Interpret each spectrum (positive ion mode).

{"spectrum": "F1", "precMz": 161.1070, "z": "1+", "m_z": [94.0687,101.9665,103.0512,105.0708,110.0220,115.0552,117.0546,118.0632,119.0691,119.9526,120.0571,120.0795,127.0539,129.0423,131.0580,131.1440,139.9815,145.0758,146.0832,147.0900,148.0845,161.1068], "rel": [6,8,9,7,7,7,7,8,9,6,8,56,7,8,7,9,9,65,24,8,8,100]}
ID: Ion formula C10H13N2+; adduct and structure open. Confidence 0.94. Retention 187 s.
Peak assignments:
  m/z 161.1068 C10H13N2+ precursor
  m/z 146.0832 C9H10N2+•
  m/z 145.0758 C9H9N2+
  m/z 120.0795 C8H10N+
  m/z 115.0552 C9H7+
  m/z 105.0708 C8H9+

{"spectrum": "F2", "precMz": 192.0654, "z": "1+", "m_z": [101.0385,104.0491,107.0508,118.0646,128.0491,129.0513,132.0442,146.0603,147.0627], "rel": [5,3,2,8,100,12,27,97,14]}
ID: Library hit: (2-oxo-2,3-dihydro-1H-indol-3-yl)acetic acid; C10H9NO3; [M+H]+; O=C(O)CC1C(O)=Nc2ccccc21. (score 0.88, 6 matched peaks). Retention 186 s.
Peak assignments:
  m/z 146.0603 C9H8NO+
  m/z 132.0442 C8H6NO+ (piece *C1C(O)=Nc2ccccc21)
  m/z 128.0491 C9H6N+
  m/z 118.0646 C8H8N+
  m/z 104.0491 C7H6N+
  m/z 101.0385 C8H5+

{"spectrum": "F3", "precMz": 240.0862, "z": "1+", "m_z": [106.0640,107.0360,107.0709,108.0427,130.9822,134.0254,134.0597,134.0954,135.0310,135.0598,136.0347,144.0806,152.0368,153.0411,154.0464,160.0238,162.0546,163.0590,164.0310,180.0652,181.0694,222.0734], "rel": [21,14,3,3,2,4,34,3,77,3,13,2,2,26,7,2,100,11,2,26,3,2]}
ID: C11H14NO5+; most likely C11H13NO5 as [M+H]+. No structure assigned. Confidence 0.98. Retention 200 s.
Peak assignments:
  m/z 180.0652 C9H10NO3+
  m/z 162.0546 C9H8NO2+
  m/z 153.0411 C7H7NO3+•
  m/z 135.0310 C7H5NO2+•
  m/z 134.0597 C8H8NO+
  m/z 107.0360 C6H5NO+•
  m/z 106.0640 C7H8N+

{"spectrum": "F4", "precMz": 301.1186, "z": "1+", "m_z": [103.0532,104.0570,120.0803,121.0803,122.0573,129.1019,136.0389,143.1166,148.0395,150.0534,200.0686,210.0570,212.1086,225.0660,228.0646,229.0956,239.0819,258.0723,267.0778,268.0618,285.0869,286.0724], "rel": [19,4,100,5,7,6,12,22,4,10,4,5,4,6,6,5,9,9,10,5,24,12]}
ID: C16H17N2O4+; most likely C16H16N2O4 as [M+H]+. No structure assigned. Confidence 0.93. Retention 214 s.
Peak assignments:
  m/z 285.0869 C15H13N2O4+
  m/z 267.0778 C15H11N2O3+
  m/z 239.0819 C14H11N2O2+
  m/z 229.0956 C13H13N2O2+
  m/z 228.0646 C13H10NO3+
  m/z 225.0660 C13H9N2O2+
  m/z 136.0389 C7H6NO2+
  m/z 120.0803 C8H10N+
  m/z 103.0532 C8H7+
Chance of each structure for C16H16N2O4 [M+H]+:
  NC(Cc1ccccc1)C(=O)Nc1ccc(O)c(C(=O)O)c1 (in silico) 0.11
  something else 0.89

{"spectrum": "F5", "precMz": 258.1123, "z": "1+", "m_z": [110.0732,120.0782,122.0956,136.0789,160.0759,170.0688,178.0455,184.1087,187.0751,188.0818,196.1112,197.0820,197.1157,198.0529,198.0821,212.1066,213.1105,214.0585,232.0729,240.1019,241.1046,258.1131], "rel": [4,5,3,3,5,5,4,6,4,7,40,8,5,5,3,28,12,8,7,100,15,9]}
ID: C15H16NO3+; most likely C15H15NO3 as [M+H]+. No structure assigned. Confidence 0.81. Retention 188 s.
Peak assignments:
  m/z 258.1131 C15H16NO3+ precursor
  m/z 240.1019 C15H14NO2+
  m/z 212.1066 C14H14NO+
  m/z 196.1112 C14H14N+
  m/z 160.0759 C10H10NO+

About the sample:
Species: Homo sapiens
Acquired on: maXis
Study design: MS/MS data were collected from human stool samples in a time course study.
Method: maXis instrument, MS/MS
Material: stool
Title: Human Stool Study from Human Stool
MassIVE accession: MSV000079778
